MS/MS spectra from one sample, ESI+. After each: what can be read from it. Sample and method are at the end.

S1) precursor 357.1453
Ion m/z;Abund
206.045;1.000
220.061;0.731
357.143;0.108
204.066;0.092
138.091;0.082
Ion formula C19H21N2O5+; adduct and structure open. Eluted at 3.6 min.
Assigned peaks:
138.091 C8H12NO+
204.066 C11H10NO3+
206.045 C10H8NO4+
220.061 C11H10NO4+
357.143 C19H21N2O5+ (precursor)

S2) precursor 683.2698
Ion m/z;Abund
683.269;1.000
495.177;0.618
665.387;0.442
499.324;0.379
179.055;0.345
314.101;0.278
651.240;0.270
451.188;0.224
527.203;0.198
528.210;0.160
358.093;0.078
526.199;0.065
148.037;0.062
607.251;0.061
Ion C35H40N4NaO9+, likely [M+Na]+ of C35H40N4O9; structure open. Likely class: Tetrapyrroles and derivatives. This ion alone may not settle the call. Eluted at 3.7 min.
Assigned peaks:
148.037 C6H7NNaO2+
179.055 C6H11O6+
314.101 C15H17NNaO5+
358.093 C18H16NO7+
528.210 C28H31N3NaO6+
607.251 C33H36N4NaO6+
683.269 C35H40N4NaO9+ (precursor)

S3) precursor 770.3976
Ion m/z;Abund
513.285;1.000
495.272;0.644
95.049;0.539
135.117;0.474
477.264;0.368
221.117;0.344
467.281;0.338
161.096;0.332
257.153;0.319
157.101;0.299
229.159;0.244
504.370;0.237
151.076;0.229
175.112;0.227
Ion formula C38H60NO15+; adduct and structure open. Eluted at 3.7 min.
Assigned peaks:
95.049 C6H7O+
135.117 C10H15+
151.076 C9H11O2+
157.101 C12H13+
161.096 C11H13O+
175.112 C12H15O+
221.117 C13H17O3+
229.159 C16H21O+
257.153 C17H21O2+
467.281 C29H39O5+
504.370 C30H50NO5+
513.285 C30H41O7+

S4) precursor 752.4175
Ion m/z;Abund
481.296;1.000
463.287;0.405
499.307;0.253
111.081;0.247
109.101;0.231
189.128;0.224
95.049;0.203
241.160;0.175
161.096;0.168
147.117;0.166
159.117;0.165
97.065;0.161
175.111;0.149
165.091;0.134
Ion C39H62NO13+, likely [M+NH4]+ of C39H58O13; structure open. Eluted at 3.7 min.
Assigned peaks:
95.049 C6H7O+
97.065 C6H9O+
109.101 C8H13+
111.081 C7H11O+
147.117 C11H15+
159.117 C12H15+
161.096 C11H13O+
165.091 C10H13O2+
175.111 C12H15O+
189.128 C13H17O+
241.160 C17H21O+
481.296 C30H41O5+
499.307 C30H43O6+

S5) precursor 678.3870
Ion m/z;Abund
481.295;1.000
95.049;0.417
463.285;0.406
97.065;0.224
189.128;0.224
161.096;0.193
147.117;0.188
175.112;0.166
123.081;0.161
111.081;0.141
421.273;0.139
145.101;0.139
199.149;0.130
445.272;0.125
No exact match. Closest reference: arvenin III, CC(C)(O)C=CC(=O)C(C)(O)C1C(O)CC2(C)C3CC=C4C(CC(OC5OC(CO)C(O)C(O)C5O)C(=O)C4(C)C)C3(C)C(=O)CC12C ([M+NH4]+ 696.3954), shifted by -18.0106 (-H2O). That gives C36H56NO11+. The formula is firmer than the structure. Eluted at 3.7 min.
Assigned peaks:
95.049 C6H7O+
97.065 C6H9O+
111.081 C7H11O+
123.081 C8H11O+
145.101 C11H13+
147.117 C11H15+
161.096 C11H13O+
175.112 C12H15O+
189.128 C13H17O+
199.149 C15H19+
481.295 C30H41O5+

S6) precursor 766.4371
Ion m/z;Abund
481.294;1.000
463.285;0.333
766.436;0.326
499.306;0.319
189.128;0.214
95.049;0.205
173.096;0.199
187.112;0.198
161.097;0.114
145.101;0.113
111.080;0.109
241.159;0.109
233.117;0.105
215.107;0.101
Ion C40H64NO13+, likely [M+NH4]+ of C40H60O13; structure open. Eluted at 3.7 min.
Assigned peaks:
95.049 C6H7O+
111.080 C7H11O+
145.101 C11H13+
161.097 C11H13O+
173.096 C12H13O+
187.112 C13H15O+
189.128 C13H17O+
215.107 C14H15O2+
233.117 C14H17O3+
241.159 C17H21O+
481.294 C30H41O5+
499.306 C30H43O6+
766.436 C40H64NO13+ (precursor)

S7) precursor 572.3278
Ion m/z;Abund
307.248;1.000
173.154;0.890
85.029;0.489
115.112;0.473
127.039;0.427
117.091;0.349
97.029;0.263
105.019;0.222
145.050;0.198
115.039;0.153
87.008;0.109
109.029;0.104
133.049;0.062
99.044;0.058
Ion C25H50NO13+, likely [M+NH4]+ of C25H46O13; structure open. Eluted at 3.8 min.
Assigned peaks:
85.029 C4H5O2+
87.008 C3H3O3+
97.029 C5H5O2+
99.044 C5H7O2+
105.019 C3H5O4+
109.029 C6H5O2+
115.039 C5H7O3+
115.112 C7H15O+
117.091 C6H13O2+
127.039 C6H7O3+
133.049 C5H9O4+
145.050 C6H9O4+
173.154 C10H21O2+
307.248 C16H35O5+

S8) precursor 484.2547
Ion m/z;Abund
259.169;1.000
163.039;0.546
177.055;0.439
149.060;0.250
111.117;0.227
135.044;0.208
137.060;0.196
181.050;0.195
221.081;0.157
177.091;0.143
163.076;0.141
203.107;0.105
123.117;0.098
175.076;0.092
Ion C24H38NO9+, likely [M+NH4]+ of C24H34O9; structure open. Eluted at 3.8 min.
Assigned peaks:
111.117 C8H15+
123.117 C9H15+
135.044 C8H7O2+
137.060 C8H9O2+
149.060 C9H9O2+
163.039 C9H7O3+
163.076 C10H11O2+
175.076 C11H11O2+
177.055 C10H9O3+
177.091 C11H13O2+
181.050 C9H9O4+
203.107 C13H15O2+
221.081 C12H13O4+
259.169 C17H23O2+

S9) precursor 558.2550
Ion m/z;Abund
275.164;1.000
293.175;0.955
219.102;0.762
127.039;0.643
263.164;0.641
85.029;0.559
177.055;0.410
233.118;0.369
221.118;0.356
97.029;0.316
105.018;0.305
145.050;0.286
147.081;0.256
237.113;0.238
Ion C26H40NO12+, likely [M+NH4]+ of C26H36O12; structure open. Eluted at 3.8 min.
Assigned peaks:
85.029 C4H5O2+
97.029 C5H5O2+
105.018 C3H5O4+
127.039 C6H7O3+
145.050 C6H9O4+
147.081 C10H11O+
177.055 C10H9O3+
219.102 C13H15O3+
221.118 C13H17O3+
233.118 C14H17O3+
237.113 C13H17O4+
263.164 C16H23O3+
275.164 C17H23O3+
293.175 C17H25O4+

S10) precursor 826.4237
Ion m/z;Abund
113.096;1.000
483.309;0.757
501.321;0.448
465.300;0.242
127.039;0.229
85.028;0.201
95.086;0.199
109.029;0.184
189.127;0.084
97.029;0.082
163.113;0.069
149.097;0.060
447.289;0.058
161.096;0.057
Ion C41H64NO16+, likely [M+NH4]+ of C41H60O16; structure open. Eluted at 3.8 min.
Assigned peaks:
85.028 C4H5O2+
95.086 C7H11+
97.029 C5H5O2+
109.029 C6H5O2+
113.096 C7H13O+
127.039 C6H7O3+
149.097 C10H13O+
161.096 C11H13O+
163.113 C11H15O+
189.127 C13H17O+
447.289 C30H39O3+
465.300 C30H41O4+
483.309 C30H43O5+
501.321 C30H45O6+

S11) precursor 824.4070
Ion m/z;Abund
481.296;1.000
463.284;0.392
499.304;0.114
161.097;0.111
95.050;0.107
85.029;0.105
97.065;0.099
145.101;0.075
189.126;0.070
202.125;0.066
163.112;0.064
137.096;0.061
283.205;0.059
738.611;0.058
Ion C41H62NO16+, likely [M+NH4]+ of C41H58O16; structure open. Eluted at 3.8 min.
Assigned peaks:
85.029 C4H5O2+
95.050 C6H7O+
97.065 C6H9O+
137.096 C9H13O+
145.101 C11H13+
161.097 C11H13O+
163.112 C11H15O+
283.205 C20H27O+
463.284 C30H39O4+
481.296 C30H41O5+
499.304 C30H43O6+
Structure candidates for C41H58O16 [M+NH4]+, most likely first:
CC(=O)OC(C)(C)C=CC(=O)C(C)(O)C1C(O)CC2(C)C3CC=C4C(CC(OC5OC(COC(=O)CC(=O)O)C(O)C(O)C5O)C(=O)C4(C)C)C3(C)C(=O)CC12C (in silico) 21%
none of these 79%

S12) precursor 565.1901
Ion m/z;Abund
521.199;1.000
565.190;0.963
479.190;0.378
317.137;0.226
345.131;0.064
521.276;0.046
Ion C25H34NaO13+, likely [M+Na]+ of C25H34O13; structure open. Eluted at 3.9 min.
Assigned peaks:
317.137 C16H22NaO5+
345.131 C17H22NaO6+
479.190 C22H32NaO10+
521.199 C24H34NaO11+
565.190 C25H34NaO13+ (precursor)

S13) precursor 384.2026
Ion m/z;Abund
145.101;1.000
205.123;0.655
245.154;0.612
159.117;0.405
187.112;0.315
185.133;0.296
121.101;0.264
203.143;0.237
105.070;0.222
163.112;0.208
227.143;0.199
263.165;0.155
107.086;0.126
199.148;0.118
Ion C19H30NO7+, likely [M+NH4]+ of C19H26O7; structure open. Eluted at 4.0 min.
Assigned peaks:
105.070 C8H9+
107.086 C8H11+
121.101 C9H13+
145.101 C11H13+
159.117 C12H15+
163.112 C11H15O+
185.133 C14H17+
187.112 C13H15O+
199.148 C15H19+
203.143 C14H19O+
205.123 C13H17O2+
227.143 C16H19O+
245.154 C16H21O2+
263.165 C16H23O3+

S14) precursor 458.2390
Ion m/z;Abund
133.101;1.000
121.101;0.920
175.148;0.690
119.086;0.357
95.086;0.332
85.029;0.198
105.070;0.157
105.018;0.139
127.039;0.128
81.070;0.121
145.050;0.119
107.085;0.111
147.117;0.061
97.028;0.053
Ion C22H36NO9+, likely [M+NH4]+ of C22H32O9; structure open. Eluted at 4.0 min.
Assigned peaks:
81.070 C6H9+
85.029 C4H5O2+
95.086 C7H11+
97.028 C5H5O2+
105.018 C3H5O4+
105.070 C8H9+
107.085 C8H11+
119.086 C9H11+
121.101 C9H13+
127.039 C6H7O3+
133.101 C10H13+
145.050 C6H9O4+
147.117 C11H15+
175.148 C13H19+

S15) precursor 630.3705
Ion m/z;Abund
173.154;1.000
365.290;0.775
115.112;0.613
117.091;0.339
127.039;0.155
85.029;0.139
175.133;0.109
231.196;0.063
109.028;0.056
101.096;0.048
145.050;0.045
Ion formula probably C28H56NO14+. Eluted at 4.1 min.
Assigned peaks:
85.029 C4H5O2+
101.096 C6H13O+
109.028 C6H5O2+
115.112 C7H15O+
117.091 C6H13O2+
127.039 C6H7O3+
145.050 C6H9O4+
173.154 C10H21O2+
175.133 C9H19O3+
231.196 C13H27O3+
365.290 C19H41O6+

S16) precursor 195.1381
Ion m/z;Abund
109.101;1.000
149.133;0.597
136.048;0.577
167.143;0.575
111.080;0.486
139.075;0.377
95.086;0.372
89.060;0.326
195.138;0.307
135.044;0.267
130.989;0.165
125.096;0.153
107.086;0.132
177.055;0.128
Ion formula C12H19O2+; adduct and structure open. Eluted at 4.1 min.
Assigned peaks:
95.086 C7H11+
107.086 C8H11+
109.101 C8H13+
111.080 C7H11O+
125.096 C8H13O+
139.075 C8H11O2+
149.133 C11H17+
167.143 C11H19O+
195.138 C12H19O2+ (precursor)

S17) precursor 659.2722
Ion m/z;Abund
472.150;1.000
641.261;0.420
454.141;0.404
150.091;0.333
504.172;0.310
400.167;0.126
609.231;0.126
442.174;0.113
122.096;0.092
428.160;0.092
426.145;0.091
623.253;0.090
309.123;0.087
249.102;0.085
Ion C35H39N4O9+, likely [M+H]+ of C35H38N4O9; structure open. Likely class: Tetrapyrroles and derivatives. Eluted at 4.2 min.
Assigned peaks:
122.096 C8H12N+
150.091 C9H12NO+
249.102 C16H13N2O+
309.123 C18H17N2O3+
426.145 C25H20N3O4+
428.160 C25H22N3O4+
442.174 C23H26N2O7+•
454.141 C26H20N3O5+
472.150 C26H22N3O6+
623.253 C35H35N4O7+
641.261 C35H37N4O8+

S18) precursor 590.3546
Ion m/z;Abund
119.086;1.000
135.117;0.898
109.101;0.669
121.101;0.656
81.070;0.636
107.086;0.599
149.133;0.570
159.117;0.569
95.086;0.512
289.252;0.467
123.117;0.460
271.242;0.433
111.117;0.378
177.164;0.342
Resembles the [M+NH4]+ spectrum of a known compound (C=C1C(OC2OC(CO)C(O)C(O)C2O)CC2C(C)(C)C(O)CCC2(C)C1CCC(C)=CCOC(=O)CC(=O)O, m/z 588.3378); the precursor differs by +H2. Formula C29H48O11, [M+NH4]+. The link is tentative. Eluted at 4.2 min.
Assigned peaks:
81.070 C6H9+
95.086 C7H11+
107.086 C8H11+
109.101 C8H13+
111.117 C8H15+
119.086 C9H11+
121.101 C9H13+
123.117 C9H15+
135.117 C10H15+
149.133 C11H17+
159.117 C12H15+
177.164 C13H21+
271.242 C20H31+

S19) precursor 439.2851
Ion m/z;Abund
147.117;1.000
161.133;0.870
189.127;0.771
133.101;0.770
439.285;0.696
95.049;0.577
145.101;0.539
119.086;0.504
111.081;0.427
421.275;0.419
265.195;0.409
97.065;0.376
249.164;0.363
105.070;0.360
Ion formula C28H39O4+; adduct and structure open. Eluted at 4.4 min.
Assigned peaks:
95.049 C6H7O+
97.065 C6H9O+
105.070 C8H9+
111.081 C7H11O+
119.086 C9H11+
133.101 C10H13+
145.101 C11H13+
147.117 C11H15+
161.133 C12H17+
189.127 C13H17O+
249.164 C19H21+
265.195 C20H25+
421.275 C28H37O3+
439.285 C28H39O4+ (precursor)

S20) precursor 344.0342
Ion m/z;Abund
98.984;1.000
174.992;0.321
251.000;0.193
Ion C9H22Cl3NO4P+, likely [M+NH4]+ of C9H18Cl3O4P; structure open. Eluted at 4.6 min.
Structure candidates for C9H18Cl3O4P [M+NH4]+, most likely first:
Tris(1-chloro-2-propyl)phosphate, CC(CCl)OP(=O)(OC(C)CCl)OC(C)CCl 30%
Tris(3-chloropropyl) phosphate, O=P(OCCCCl)(OCCCCl)OCCCCl 7%
Tris(2-chloropropyl) phosphate, CC(Cl)COP(=O)(OCC(C)Cl)OCC(C)Cl 5%
bis(1-chloropropan-2-yl) 2-chloropropyl phosphate, CC(Cl)COP(=O)(OC(C)CCl)OC(C)CCl 4%
none of these 54%

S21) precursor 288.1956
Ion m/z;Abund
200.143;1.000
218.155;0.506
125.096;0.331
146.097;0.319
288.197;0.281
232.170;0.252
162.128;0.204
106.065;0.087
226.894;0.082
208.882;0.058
Ion formula C18H26NO2+; adduct and structure open. Eluted at 4.9 min.
Assigned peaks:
106.065 C7H8N+
125.096 C8H13O+
146.097 C10H12N+
162.128 C11H16N+
200.143 C14H18N+
218.155 C14H20NO+
232.170 C15H22NO+
288.197 C18H26NO2+ (precursor)

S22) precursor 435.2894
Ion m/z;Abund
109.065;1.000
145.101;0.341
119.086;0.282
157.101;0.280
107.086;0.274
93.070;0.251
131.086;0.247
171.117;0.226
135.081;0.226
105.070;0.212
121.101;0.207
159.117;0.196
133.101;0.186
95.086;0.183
Ion formula C29H39O3+; adduct and structure open. Eluted at 5.0 min.
Assigned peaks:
93.070 C7H9+
95.086 C7H11+
105.070 C8H9+
107.086 C8H11+
109.065 C7H9O+
119.086 C9H11+
121.101 C9H13+
131.086 C10H11+
133.101 C10H13+
135.081 C9H11O+
145.101 C11H13+
157.101 C12H13+
159.117 C12H15+
171.117 C13H15+

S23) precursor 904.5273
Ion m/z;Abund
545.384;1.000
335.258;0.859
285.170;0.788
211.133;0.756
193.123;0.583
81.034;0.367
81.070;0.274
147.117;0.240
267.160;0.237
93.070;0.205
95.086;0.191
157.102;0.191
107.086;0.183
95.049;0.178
Ion C45H78NO17+, likely [M+NH4]+ of C45H74O17; structure open. Eluted at 5.1 min.
Assigned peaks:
81.034 C5H5O+
81.070 C6H9+
93.070 C7H9+
95.049 C6H7O+
95.086 C7H11+
107.086 C8H11+
147.117 C11H15+
157.102 C12H13+
193.123 C12H17O2+
211.133 C12H19O3+
267.160 C15H23O4+
285.170 C15H25O5+
335.258 C21H35O3+
545.384 C33H53O6+

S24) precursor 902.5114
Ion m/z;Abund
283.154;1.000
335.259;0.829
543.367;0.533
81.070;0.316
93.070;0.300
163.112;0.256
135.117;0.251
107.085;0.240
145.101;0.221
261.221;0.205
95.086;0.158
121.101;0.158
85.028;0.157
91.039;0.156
Ion C45H76NO17+, likely [M+NH4]+ of C45H72O17; structure open. Eluted at 5.2 min.
Assigned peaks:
81.070 C6H9+
85.028 C4H5O2+
91.039 C3H7O3+
93.070 C7H9+
95.086 C7H11+
107.085 C8H11+
121.101 C9H13+
135.117 C10H15+
145.101 C11H13+
163.112 C11H15O+
261.221 C18H29O+
283.154 C15H23O5+
335.259 C21H35O3+
543.367 C33H51O6+

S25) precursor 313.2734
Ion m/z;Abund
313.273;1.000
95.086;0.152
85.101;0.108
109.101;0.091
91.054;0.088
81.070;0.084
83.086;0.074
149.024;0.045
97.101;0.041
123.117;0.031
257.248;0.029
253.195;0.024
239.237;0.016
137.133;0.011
Ion formula C19H37O3+; adduct and structure open. Eluted at 5.3 min.
Assigned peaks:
81.070 C6H9+
83.086 C6H11+
85.101 C6H13+
91.054 C7H7+
95.086 C7H11+
97.101 C7H13+
109.101 C8H13+
123.117 C9H15+
137.133 C10H17+
239.237 C16H31O+
257.248 C16H33O2+
313.273 C19H37O3+ (precursor)

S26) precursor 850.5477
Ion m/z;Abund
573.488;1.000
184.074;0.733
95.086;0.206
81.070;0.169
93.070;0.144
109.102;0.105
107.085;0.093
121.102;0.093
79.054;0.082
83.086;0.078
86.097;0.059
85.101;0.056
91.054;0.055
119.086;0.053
Ion formula C43H81NO13P+; adduct and structure open. Likely class: Glycerophospholipids. Eluted at 5.5 min.
Assigned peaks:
79.054 C6H7+
81.070 C6H9+
83.086 C6H11+
85.101 C6H13+
91.054 C7H7+
93.070 C7H9+
95.086 C7H11+
107.085 C8H11+
109.102 C8H13+
119.086 C9H11+
121.102 C9H13+
184.074 C5H15NO4P+
573.488 C37H65O4+

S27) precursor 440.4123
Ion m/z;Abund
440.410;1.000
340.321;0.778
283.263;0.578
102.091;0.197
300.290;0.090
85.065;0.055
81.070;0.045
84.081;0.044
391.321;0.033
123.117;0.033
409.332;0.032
Ion C27H54NO3+, likely [M+H]+ of C27H53NO3; structure open. Likely class: Fatty Acyls. Eluted at 5.6 min.
Assigned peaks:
81.070 C6H9+
84.081 C5H10N+
85.065 C5H9O+
102.091 C5H12NO+
123.117 C9H15+
283.263 C18H35O2+
300.290 C18H38NO2+
340.321 C21H42NO2+
440.410 C27H54NO3+ (precursor)
Structure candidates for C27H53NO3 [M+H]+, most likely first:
CCCCCCCCCCCCCCCC(=O)OCCN1C(C)(C)CC(O)CC1(C)C (in silico) 20%
none of these 80%

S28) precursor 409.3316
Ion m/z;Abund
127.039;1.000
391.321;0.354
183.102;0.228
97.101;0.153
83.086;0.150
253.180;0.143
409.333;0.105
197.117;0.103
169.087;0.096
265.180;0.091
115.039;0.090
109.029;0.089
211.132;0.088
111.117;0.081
Ion formula C25H45O4+; adduct and structure open. Eluted at 5.6 min.
Assigned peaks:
83.086 C6H11+
97.101 C7H13+
109.029 C6H5O2+
111.117 C8H15+
115.039 C5H7O3+
127.039 C6H7O3+
169.087 C9H13O3+
183.102 C10H15O3+
197.117 C11H17O3+
253.180 C15H25O3+
265.180 C16H25O3+
391.321 C25H43O3+
409.333 C25H45O4+ (precursor)

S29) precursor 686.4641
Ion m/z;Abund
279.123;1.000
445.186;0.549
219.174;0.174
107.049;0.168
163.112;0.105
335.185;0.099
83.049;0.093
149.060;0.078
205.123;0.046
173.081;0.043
Ion C40H64NO8+, likely [M+NH4]+ of C40H60O8; structure open. Eluted at 5.7 min.
Assigned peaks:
83.049 C5H7O+
107.049 C7H7O+
149.060 C9H9O2+
163.112 C11H15O+
173.081 C8H13O4+
205.123 C13H17O2+
219.174 C15H23O+
279.123 C15H19O5+
335.185 C19H27O5+
445.186 C24H29O8+
Structure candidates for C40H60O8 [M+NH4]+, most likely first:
CC(C)(C)c1cc(CCC(=O)OCC2(COC(=O)CCc3cc(C(C)(C)C)c(O)c(C(C)(C)C)c3)COCOC2)cc(C(C)(C)C)c1O (in silico) 19%
CC(COC=O)(COC(=O)CCc1cc(C(C)(C)C)c(O)c(C(C)(C)C)c1)COC(=O)CCc1cc(C(C)(C)C)c(O)c(C(C)(C)C)c1 5%
none of these 76%

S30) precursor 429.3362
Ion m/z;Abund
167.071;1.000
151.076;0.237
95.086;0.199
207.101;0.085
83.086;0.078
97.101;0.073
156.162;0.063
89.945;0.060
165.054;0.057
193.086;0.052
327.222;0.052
Ion formula C28H45O3+; adduct and structure open. Likely class: Prenol lipids. Eluted at 5.8 min.
Assigned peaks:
83.086 C6H11+
95.086 C7H11+
97.101 C7H13+
151.076 C9H11O2+
165.054 C9H9O3+
167.071 C9H11O3+
193.086 C11H13O3+
207.101 C12H15O3+

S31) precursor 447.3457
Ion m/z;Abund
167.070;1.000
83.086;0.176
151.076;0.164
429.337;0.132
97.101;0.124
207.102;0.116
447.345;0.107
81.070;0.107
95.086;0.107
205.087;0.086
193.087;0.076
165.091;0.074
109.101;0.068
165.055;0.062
Ion formula probably C28H47O4+. Eluted at 5.8 min.
Assigned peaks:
81.070 C6H9+
83.086 C6H11+
95.086 C7H11+
97.101 C7H13+
109.101 C8H13+
151.076 C9H11O2+
165.055 C9H9O3+
165.091 C10H13O2+
167.070 C9H11O3+
193.087 C11H13O3+
205.087 C12H13O3+
207.102 C12H15O3+
429.337 C28H45O3+
447.345 C28H47O4+ (precursor)

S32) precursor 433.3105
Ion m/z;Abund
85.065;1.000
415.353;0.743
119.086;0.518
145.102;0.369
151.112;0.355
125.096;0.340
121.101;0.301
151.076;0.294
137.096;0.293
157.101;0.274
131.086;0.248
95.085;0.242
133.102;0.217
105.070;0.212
Ion formula C30H41O2+; adduct and structure open. Eluted at 5.8 min.
Assigned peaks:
85.065 C5H9O+
95.085 C7H11+
105.070 C8H9+
119.086 C9H11+
121.101 C9H13+
125.096 C8H13O+
131.086 C10H11+
133.102 C10H13+
137.096 C9H13O+
145.102 C11H13+
151.076 C9H11O2+
151.112 C10H15O+
157.101 C12H13+

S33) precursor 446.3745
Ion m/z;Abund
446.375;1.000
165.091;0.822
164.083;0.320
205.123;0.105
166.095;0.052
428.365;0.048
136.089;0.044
Best formula C27H47N3O2 as [M+H]+; not identified further. Eluted at 5.9 min.
Assigned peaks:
164.083 C10H12O2+•
165.091 C10H13O2+
205.123 C13H17O2+
428.365 C27H46N3O+
446.375 C27H48N3O2+ (precursor)

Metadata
Source: Cucumis melo
Mass spectrometer: Q Exactive
Material: leaf 6
Treatment: Bacillus FZB42
Project: bacterized plants
Keywords: Bacterized plants
